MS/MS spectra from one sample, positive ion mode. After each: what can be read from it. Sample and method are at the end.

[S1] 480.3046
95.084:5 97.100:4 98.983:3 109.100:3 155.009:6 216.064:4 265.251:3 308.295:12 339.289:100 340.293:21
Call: Lipid: LPE 18:1 (C23H46NO7P, [M+H]+). tR 10.9 min.
Peak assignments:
- 95.084 = C7H11+
- 155.009 = C3H8O5P+
- 308.295 = C20H38NO+
- 339.289 = C21H39O3+

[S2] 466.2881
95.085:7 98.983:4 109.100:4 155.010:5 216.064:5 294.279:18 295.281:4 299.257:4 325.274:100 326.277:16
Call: [M+H]+ of LPE 17:1, C22H44NO7P (rule-based lipid annotation). tR 10.4 min.
Peak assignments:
- 95.085 = C7H11+
- 98.983 = H4O4P+
- 294.279 = C19H36NO+
- 299.257 = C18H35O3+
- 325.274 = C20H37O3+

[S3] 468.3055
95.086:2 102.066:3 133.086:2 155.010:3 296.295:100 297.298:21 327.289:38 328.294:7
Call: lysophosphatidylethanolamine; LPE 17:0; C22H46NO7P; [M+H]+. tR 11.1 min.
Peak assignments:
- 296.295 = C19H38NO+
- 327.289 = C20H39O3+

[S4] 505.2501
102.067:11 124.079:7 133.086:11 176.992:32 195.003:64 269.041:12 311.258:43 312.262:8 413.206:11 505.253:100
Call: Lipid LPG 16:1 (C22H43O9P, [M+Na]+); chains and positions are not fixed. tR 10.5 min.
Peak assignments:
- 311.258 = C19H35O3+
- 505.253 = C22H43NaO9P+ precursor

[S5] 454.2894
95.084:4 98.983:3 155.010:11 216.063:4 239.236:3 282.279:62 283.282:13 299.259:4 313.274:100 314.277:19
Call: [M+H]+ of LPE 16:0, C21H44NO7P (rule-based lipid annotation). tR 10.6 min.
Peak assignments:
- 155.010 = C3H8O5P+
- 282.279 = C18H36NO+
- 313.274 = C19H37O3+

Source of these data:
Species: Photorhabdus or Xenorhabdus
Instrument: impact
Preparation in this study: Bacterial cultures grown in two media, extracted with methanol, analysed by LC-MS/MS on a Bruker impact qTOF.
Method: Bruker impact qTOF LC-MS/MS
Material: bacterial culture extract
Extract: methanol
Dataset: PhotoXeno Thai screen
